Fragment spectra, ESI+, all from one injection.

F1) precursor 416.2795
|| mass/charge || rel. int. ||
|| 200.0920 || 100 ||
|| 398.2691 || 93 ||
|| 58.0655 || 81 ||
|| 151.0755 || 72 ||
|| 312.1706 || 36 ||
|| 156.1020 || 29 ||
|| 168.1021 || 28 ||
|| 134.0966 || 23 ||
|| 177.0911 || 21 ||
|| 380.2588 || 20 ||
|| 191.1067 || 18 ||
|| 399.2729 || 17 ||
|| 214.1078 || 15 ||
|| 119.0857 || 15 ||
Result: Fragments: 398.2691 C25H36NO3+, 200.0920 C9H14NO4+, 168.1021 C9H14NO2+, 156.1020 C8H14NO2+, 151.0755 C9H11O2+, 58.0655 C3H8N+. Ion C25H38NO4+, likely [M+H]+ of C25H37NO4; structure open. (p = 0.94). It comes off at 582 s.
Candidates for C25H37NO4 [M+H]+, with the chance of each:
  CC1CC(C)C2C(C=CC(C3(C)OC3C)C2C(=O)C2=C(O)C(C(C)C)N(C)C2=O)C1 36%
  none of these 64%

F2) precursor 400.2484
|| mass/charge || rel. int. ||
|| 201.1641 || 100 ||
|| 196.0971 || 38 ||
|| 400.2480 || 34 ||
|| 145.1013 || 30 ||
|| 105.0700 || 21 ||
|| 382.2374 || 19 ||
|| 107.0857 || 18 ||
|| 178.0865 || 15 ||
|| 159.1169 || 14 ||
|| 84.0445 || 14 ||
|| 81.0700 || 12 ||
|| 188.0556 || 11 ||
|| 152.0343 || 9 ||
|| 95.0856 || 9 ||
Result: Peaks explained: 382.2374 C24H32NO3+, 201.1641 C15H21+, 196.0971 C10H14NO3+, 145.1013 C11H13+, 107.0857 C8H11+, 105.0700 C8H9+. C24H33NO4, seen as [M+H]+. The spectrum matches Altersetin, CC=CC=CC1C=CC2CC(C)CCC2C1(C)C(O)=C1C(=O)C(C(C)O)N=C1O (MSI level 2). The spectrum does not separate it from CC=CC=CC1C=CC2CC(C)CCC2C1(C)C(=O)c1c(O)[nH]c(C(C)O)c1O. Compound class: Pyrrolines. It comes off at 584 s.

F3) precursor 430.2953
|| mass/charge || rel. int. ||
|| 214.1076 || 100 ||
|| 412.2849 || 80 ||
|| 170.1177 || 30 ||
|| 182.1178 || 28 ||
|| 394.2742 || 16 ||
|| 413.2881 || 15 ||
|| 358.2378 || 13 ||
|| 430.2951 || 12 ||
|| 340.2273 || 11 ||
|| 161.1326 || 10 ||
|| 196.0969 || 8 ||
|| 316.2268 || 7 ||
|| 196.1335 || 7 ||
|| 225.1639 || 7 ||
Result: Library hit: CCC(C)c1c(O)c(C(=O)C2C3C(C)CC(C)CC3C=CC2C2(C)OC2C)c(O)n1C; C26H39NO4; [M+H]+. It comes off at 584 s.

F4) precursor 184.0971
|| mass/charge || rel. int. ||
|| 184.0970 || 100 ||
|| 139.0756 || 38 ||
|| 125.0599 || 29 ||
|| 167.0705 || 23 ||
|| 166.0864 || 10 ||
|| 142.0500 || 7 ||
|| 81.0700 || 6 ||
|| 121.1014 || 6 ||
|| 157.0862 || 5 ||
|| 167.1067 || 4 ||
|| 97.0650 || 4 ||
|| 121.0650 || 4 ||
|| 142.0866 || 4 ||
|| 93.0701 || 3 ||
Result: Main product ions: 167.0705 C9H11O3+, 166.0864 C9H12NO2+, 142.0500 C6H8NO3+, 139.0756 C8H11O2+, 125.0599 C7H9O2+, 81.0700 C6H9+. Ion C9H14NO3+, likely [M+H]+ of C9H13NO3; structure open. (p = 0.91). It comes off at 586 s.
Candidates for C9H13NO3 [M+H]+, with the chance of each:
  3-Aipta, CC(=O)C1=C(O)C(C(C)C)NC1=O 15%
  none of these 85%

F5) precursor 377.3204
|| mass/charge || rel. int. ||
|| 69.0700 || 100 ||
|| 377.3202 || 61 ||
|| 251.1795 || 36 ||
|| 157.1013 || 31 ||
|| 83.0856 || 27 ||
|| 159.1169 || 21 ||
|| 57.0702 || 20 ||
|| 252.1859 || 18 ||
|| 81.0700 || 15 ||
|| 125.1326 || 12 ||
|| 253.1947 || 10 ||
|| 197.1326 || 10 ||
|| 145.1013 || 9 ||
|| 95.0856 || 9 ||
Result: Fragments: 251.1795 C19H23+, 157.1013 C12H13+, 83.0856 C6H11+, 69.0700 C5H9+. Composition C28H41+; not identified further. Class: Steroids and steroid derivatives. (p = 1.00). It comes off at 587 s.

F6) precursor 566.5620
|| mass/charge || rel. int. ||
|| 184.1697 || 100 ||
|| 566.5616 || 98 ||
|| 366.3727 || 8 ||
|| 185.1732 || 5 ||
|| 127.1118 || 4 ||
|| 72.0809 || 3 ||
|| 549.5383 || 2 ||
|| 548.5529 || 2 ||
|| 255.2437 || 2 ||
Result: Fragment formulas: 366.3727 C24H48NO+, 184.1697 C11H22NO+, 127.1118 C8H15O+. Ion C35H72N3O2+, likely [M+H]+ of C35H71N3O2; structure open. Class: Fatty Acyls. (p = 0.88). It comes off at 589 s.
Candidates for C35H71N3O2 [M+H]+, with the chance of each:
  CCCCCCCCCCCCCCCCCCCC(=O)NCCCCNCCCNC(=O)CCCCCCC (in silico) 14%
  none of these 86%

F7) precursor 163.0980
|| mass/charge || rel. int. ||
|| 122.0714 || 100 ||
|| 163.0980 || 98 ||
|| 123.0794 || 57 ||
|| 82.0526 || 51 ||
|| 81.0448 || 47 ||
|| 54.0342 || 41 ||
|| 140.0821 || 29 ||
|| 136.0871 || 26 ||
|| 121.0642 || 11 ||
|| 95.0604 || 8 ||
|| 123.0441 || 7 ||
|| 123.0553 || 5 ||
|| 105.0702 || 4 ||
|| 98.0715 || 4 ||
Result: Fragment formulas: 122.0714 C6H8N3+, 81.0448 C4H5N2+. Composition C8H11N4+; not identified further. (p = 1.00). It comes off at 589 s.

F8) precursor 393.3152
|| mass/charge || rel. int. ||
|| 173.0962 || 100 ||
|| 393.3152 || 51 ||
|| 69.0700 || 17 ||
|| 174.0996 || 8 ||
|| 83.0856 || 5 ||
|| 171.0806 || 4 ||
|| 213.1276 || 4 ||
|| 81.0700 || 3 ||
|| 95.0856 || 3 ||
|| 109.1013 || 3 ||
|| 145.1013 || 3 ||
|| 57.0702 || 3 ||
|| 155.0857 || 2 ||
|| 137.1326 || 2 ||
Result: Ion C28H41O+, likely [M+H]+ of C28H40O; structure open. Class: Steroids and steroid derivatives. (p = 0.90). It comes off at 589 s.
Candidates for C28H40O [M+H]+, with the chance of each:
  ergosta-4,6,8,22-tetraen-3-one, CC(C)C(C)C=CC(C)C1CCC2C3=C(CCC21C)C1(C)CCC(=O)C=C1C=C3 30%
  Cc1c2c(cc3c1CCC1(C)C3CCC1C(C)C=CC(C)C(C)C)CCC(=O)C2 (in silico) 3%
  none of these 67%

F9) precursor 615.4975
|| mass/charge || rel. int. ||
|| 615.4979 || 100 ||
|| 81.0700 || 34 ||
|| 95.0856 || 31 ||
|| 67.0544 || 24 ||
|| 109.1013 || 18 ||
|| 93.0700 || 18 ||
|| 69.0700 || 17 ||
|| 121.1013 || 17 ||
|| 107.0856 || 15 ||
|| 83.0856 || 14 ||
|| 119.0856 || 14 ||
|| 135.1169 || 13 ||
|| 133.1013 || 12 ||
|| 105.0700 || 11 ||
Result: Fragment formulas: 95.0856 C7H11+, 81.0700 C6H9+. Composition C39H67O5+; not identified further. Class: Glycerolipids. (p = 0.99). It comes off at 590 s.

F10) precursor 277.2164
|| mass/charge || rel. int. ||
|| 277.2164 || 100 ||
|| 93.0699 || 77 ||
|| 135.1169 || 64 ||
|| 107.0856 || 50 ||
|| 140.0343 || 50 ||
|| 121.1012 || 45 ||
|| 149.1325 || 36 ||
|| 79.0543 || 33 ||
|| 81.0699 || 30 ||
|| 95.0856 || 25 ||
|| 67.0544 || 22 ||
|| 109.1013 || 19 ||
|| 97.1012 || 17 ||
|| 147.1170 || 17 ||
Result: Main product ions: 135.1169 C10H15+, 93.0699 C7H9+. Composition C18H29O2+; not identified further. May be an in-source fragment. (p = 1.00). It comes off at 591 s.

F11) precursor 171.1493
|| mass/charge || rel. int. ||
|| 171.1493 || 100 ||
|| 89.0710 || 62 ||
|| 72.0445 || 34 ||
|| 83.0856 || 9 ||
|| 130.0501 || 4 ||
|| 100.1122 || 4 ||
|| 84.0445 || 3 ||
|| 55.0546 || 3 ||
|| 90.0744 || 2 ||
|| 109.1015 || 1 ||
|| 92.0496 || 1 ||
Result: Main product ions: 100.1122 C6H14N+, 89.0710 C3H9N2O+, 84.0445 C4H6NO+, 83.0856 C6H11+, 72.0445 C3H6NO+, 55.0546 C4H7+. Ion C9H19N2O+, likely [M+H]+ of C9H18N2O; structure open. (p = 0.91). It comes off at 591 s.
Candidates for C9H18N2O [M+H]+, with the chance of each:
  3-Cyclohexyl-1,1-dimethylurea, CN(C)C(=O)NC1CCCCC1 14%
  none of these 86%

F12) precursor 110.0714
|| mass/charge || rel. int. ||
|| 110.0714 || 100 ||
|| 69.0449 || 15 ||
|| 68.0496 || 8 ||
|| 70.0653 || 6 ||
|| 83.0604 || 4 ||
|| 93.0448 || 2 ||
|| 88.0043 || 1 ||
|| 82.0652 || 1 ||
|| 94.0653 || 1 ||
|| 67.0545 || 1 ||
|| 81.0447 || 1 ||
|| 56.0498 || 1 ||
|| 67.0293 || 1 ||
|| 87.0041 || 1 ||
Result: Assigned ions: 83.0604 C4H7N2+, 70.0653 C4H8N+, 69.0449 C3H5N2+, 68.0496 C4H6N+. Composition C5H8N3+; not identified further. (p = 1.00). It comes off at 593 s.

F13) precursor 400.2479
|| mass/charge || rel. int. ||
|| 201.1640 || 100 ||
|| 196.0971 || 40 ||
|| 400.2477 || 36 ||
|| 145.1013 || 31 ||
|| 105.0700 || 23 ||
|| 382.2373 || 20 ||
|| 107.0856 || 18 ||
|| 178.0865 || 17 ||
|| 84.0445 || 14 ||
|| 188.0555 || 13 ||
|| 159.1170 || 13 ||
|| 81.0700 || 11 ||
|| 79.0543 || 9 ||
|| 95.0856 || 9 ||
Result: Peaks explained: 201.1640 C15H21+, 196.0971 C10H14NO3+, 145.1013 C11H13+. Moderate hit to Altersetin, CC=CC=CC1C=CC2CC(C)CCC2C1(C)C(O)=C1C(=O)C(C(C)O)N=C1O; C24H33NO4 as [M+H]+. The formula is firmer than the structure. The spectrum does not separate it from CC=CC=CC1C=CC2CC(C)CCC2C1(C)C(=O)c1c(O)[nH]c(C(C)O)c1O. Compound class: Pyrrolines. It comes off at 594 s.

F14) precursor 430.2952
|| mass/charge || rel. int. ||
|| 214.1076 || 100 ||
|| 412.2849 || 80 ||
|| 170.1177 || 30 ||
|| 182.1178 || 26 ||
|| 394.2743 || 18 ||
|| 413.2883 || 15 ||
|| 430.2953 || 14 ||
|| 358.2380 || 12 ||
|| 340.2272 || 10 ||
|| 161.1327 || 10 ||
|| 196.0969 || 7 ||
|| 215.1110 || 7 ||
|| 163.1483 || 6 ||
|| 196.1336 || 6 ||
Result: Neutral losses: H2O (water) to 412.2849, H4O2 (two waters) to 394.2743. Level 2: C26H39NO4 | [M+H]+ | n1(C)c(O)c(C(=O)C2C3C(C)CC(C)CC3C=CC2C2(C)OC2C)c(O)c1C(C)CC. It comes off at 595 s.

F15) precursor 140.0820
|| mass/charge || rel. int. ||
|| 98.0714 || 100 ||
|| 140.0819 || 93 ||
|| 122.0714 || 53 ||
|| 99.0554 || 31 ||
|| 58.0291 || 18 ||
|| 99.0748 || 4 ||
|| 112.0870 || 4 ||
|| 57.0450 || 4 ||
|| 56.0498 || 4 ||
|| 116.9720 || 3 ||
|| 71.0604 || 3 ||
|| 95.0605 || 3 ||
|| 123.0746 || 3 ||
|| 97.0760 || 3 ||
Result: Composition C6H10N3O+; not identified further. (p = 0.99). It comes off at 596 s.

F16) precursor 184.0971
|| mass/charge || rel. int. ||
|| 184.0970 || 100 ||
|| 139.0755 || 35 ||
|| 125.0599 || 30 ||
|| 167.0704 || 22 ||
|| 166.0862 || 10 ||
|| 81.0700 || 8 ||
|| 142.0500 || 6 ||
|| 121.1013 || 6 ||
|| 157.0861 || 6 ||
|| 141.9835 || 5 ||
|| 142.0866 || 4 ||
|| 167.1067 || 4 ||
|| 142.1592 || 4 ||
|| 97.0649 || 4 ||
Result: Composition C9H14NO3+; not identified further. (p = 0.99). It comes off at 596 s.

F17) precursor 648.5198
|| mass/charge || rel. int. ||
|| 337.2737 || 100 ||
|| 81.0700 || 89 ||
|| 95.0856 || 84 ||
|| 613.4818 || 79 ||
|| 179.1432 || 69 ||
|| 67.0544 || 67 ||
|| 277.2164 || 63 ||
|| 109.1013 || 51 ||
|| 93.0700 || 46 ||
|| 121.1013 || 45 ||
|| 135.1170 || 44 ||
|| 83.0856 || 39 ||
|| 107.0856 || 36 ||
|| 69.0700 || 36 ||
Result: Main product ions: 613.4818 C39H65O5+, 337.2737 C21H37O3+, 95.0856 C7H11+, 81.0700 C6H9+. Composition C39H70NO6+; not identified further. (p = 0.96). It comes off at 598 s.

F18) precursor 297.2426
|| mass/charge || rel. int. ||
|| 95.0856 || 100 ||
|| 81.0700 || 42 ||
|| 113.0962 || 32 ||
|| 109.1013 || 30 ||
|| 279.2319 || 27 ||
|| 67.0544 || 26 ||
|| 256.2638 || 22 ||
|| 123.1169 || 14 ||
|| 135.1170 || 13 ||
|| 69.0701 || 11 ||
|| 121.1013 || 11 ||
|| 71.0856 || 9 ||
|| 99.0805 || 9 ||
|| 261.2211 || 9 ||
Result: Fragment formulas: 113.0962 C7H13O+, 109.1013 C8H13+, 95.0856 C7H11+, 81.0700 C6H9+. Composition C18H33O3+; not identified further. (p = 1.00). It comes off at 600 s.

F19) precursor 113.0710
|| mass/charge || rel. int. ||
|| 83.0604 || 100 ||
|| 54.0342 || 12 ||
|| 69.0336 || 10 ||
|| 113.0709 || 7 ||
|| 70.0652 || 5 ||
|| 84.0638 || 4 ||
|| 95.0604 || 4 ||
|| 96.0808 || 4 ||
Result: Main product ions: 83.0604 C4H7N2+, 70.0652 C4H8N+, 69.0336 C4H5O+, 54.0342 C3H4N+. Composition C5H9N2O+; not identified further. (p = 1.00). It comes off at 600 s.

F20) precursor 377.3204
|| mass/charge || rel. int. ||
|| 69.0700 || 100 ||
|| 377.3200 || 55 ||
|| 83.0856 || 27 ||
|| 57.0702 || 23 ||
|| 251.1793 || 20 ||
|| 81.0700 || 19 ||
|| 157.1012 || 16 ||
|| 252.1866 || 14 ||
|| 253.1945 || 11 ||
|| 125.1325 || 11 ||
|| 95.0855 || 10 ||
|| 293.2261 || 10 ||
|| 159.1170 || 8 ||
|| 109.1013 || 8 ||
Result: Peaks explained: 83.0856 C6H11+, 69.0700 C5H9+. Composition C28H41+; not identified further. Class: Steroids and steroid derivatives. (p = 1.00). It comes off at 602 s.

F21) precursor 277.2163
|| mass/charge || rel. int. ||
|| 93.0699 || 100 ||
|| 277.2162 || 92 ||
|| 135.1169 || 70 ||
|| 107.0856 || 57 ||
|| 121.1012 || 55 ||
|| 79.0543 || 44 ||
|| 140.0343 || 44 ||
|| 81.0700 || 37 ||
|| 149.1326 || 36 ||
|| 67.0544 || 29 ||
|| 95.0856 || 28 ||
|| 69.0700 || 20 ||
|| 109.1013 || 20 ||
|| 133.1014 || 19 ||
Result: Main product ions: 149.1326 C11H17+, 135.1169 C10H15+, 107.0856 C8H11+, 93.0699 C7H9+, 81.0700 C6H9+, 79.0543 C6H7+. Composition C18H29O2+; not identified further. (p = 1.00). It comes off at 602 s.

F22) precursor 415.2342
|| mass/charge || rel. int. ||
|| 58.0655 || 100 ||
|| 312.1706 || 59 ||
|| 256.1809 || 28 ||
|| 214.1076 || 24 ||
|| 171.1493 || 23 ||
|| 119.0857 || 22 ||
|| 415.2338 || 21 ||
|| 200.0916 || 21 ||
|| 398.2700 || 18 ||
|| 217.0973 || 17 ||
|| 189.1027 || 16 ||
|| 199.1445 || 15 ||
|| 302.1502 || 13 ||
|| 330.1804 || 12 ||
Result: Fragment formulas: 312.1706 C18H22N3O2+, 256.1809 C16H22N3+, 58.0655 C3H8N+. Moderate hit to Tentoxin, CC(C)CC1NC(=O)C(C)N(C)C(=O)CNC(=O)C(=Cc2ccccc2)N(C)C1=O; C22H30N4O4 as [M+H]+. The formula is firmer than the structure. Class: Organic acids and derivatives / Carboxylic acids and derivatives. It comes off at 602 s.

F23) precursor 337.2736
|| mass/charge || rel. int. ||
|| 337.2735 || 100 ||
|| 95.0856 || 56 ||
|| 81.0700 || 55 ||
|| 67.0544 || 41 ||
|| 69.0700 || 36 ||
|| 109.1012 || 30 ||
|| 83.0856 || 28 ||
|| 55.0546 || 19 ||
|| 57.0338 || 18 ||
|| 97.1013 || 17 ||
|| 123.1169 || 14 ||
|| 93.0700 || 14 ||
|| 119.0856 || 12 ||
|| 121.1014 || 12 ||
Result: Composition C21H37O3+; not identified further. May be an in-source fragment. (p = 1.00). It comes off at 602 s.

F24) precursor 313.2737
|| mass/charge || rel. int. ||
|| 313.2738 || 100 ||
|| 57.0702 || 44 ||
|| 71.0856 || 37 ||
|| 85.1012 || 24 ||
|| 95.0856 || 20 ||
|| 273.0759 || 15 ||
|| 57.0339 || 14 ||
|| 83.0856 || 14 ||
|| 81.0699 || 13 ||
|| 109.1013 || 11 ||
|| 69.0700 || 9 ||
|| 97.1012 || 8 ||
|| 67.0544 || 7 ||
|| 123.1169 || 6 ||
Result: Main product ions: 95.0856 C7H11+, 85.1012 C6H13+, 83.0856 C6H11+, 71.0856 C5H11+, 57.0702 C4H9+, 57.0339 C3H5O+. Composition C19H37O3+; not identified further. Class: Glycerolipids. (p = 1.00). It comes off at 602 s.

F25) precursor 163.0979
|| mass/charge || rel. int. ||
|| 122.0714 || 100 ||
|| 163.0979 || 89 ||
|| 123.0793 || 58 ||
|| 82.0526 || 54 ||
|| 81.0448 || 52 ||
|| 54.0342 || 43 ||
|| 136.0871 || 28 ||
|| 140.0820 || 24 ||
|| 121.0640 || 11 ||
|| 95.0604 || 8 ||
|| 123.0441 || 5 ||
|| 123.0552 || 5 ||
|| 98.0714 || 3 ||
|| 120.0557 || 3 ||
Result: Assigned ions: 122.0714 C6H8N3+, 81.0448 C4H5N2+. Composition C8H11N4+; not identified further. (p = 1.00). It comes off at 603 s.

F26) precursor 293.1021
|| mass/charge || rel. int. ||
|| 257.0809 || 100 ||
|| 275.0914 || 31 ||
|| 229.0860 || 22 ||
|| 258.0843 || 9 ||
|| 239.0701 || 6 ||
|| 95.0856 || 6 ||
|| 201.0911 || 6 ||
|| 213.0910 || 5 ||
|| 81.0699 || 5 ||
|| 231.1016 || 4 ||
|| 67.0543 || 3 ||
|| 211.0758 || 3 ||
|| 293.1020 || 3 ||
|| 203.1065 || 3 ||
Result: The precursor loses H2O (water) to 275.0914, H4O2 (two waters) to 257.0809. C15H16O6, [M+H]+: Altenuene or an isomer (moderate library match). COc1cc(O)c2c(c1)C1=CC(O)C(O)CC1(C)OC2=O. (Benzopyrans). It comes off at 603 s.

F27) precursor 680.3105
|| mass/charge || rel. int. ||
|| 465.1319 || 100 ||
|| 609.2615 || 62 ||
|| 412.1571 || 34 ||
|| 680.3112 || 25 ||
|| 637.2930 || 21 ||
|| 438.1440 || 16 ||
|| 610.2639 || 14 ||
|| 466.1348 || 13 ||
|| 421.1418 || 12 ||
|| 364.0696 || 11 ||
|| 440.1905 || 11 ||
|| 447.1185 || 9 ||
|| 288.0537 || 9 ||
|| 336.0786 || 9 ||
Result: No confident match or formula. It comes off at 604 s.

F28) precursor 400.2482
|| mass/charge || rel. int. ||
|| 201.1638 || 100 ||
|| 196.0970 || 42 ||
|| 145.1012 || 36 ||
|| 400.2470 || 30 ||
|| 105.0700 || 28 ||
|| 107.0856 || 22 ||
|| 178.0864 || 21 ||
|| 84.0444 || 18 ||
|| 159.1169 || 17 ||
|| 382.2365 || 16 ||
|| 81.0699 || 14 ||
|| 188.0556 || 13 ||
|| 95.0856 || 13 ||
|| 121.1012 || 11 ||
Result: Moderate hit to Altersetin, N1=C(O)C(=C(O)C2(C)C(C=CC=CC)C=CC3CC(C)CCC32)C(=O)C1C(C)O; C24H33NO4 as [M+H]+. The formula is firmer than the structure. The isomer CC=CC=CC1C=CC2CC(C)CCC2C1(C)C(=O)c1c(O)[nH]c(C(C)O)c1O fits about as well. Class: Organoheterocyclic compounds / Pyrrolines. It comes off at 605 s.

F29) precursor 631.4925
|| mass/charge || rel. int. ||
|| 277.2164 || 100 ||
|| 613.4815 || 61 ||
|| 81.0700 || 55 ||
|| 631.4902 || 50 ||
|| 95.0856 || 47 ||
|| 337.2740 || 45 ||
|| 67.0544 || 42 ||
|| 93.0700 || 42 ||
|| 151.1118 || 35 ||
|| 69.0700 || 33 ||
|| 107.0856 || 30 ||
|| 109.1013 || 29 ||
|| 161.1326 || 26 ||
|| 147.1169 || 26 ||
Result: Composition C37H68NaO6+; not identified further. Another ion of the same compound would help confirm this. (p = 0.95). It comes off at 605 s.

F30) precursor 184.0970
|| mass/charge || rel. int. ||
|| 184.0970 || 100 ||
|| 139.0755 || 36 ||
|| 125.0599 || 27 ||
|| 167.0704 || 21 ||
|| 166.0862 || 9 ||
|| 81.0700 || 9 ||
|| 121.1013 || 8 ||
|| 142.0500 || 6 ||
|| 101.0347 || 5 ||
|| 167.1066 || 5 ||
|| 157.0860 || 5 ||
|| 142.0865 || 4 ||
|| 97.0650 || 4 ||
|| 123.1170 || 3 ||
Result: Main product ions: 167.0704 C9H11O3+, 166.0862 C9H12NO2+, 142.0500 C6H8NO3+, 139.0755 C8H11O2+, 125.0599 C7H9O2+, 81.0700 C6H9+. Ion C9H14NO3+, likely [M+H]+ of C9H13NO3; structure open. (p = 0.90). It comes off at 607 s.
Candidates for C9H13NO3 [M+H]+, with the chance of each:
  3-Aipta, CC(=O)C1=C(O)C(C(C)C)NC1=O 15%
  none of these 85%

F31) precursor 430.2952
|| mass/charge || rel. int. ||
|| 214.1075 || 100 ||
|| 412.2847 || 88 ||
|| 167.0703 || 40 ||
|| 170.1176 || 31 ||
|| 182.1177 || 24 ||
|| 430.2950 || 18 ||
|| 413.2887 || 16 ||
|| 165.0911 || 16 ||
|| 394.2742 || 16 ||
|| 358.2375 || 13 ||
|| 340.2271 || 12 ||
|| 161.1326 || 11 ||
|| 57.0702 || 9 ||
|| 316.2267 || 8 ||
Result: Neutral losses: H2O (water) to 412.2847. [M+H]+ of C26H39NO4; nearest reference CCC(C)c1c(O)c(C(=O)C2C3C(C)CC(C)CC3C=CC2C2(C)OC2C)c(O)n1C, or a close isomer. It comes off at 607 s.

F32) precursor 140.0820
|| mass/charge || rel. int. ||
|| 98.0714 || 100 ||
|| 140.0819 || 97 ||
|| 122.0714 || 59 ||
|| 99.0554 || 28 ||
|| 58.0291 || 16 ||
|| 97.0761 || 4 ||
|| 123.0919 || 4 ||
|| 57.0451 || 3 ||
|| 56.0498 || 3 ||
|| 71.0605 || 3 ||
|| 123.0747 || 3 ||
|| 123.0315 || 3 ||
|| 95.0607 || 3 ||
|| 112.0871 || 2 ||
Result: Peaks explained: 122.0714 C6H8N3+, 99.0554 C4H7N2O+, 98.0714 C4H8N3+. Ion C6H10N3O+, likely [M+H]+ of C6H9N3O; structure open. (p = 0.84). It comes off at 607 s.

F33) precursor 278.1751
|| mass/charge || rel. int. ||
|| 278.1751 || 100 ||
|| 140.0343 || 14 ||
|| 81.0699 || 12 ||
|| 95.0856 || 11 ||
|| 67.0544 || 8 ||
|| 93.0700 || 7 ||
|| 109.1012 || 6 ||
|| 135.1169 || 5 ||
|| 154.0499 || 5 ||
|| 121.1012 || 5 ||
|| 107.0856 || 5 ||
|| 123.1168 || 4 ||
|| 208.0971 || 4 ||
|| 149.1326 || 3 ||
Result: Ion C16H24NO3+, likely [M+H]+ of C16H23NO3; structure open. (p = 0.99). It comes off at 609 s.
Candidates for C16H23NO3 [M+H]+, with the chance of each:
  Cordypyridone B, C=CC1(C)CC(C)CC(C)C1c1c(O)ccn(O)c1=O 18%
  CC1CC(C)C2c3c(ccn(O)c3=O)OC(C)C2(C)C1 8%
  Asperpyridone A, COn1ccc2c(c1=O)C1C(C)CC(C)CC1C(C)O2 4%
  Hypocrellutin A, CC1CC(C)C2c3c(ccn(O)c3=O)OC(C)(C1)C2C 4%
  Methyl pyridoxatin, C=CC1CC(C)CC(C)C1c1c(O)ccn(OC)c1=O 3%
  none of these 63%

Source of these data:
Species: Alternaria
Mass spectrometer: Q Exactive
Preparation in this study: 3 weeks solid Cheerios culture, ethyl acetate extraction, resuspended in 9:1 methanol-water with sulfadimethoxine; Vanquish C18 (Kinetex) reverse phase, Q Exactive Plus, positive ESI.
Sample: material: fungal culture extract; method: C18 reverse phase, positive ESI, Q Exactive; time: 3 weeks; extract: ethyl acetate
Title: Chemical and Genetic Fungal Diversity
MassIVE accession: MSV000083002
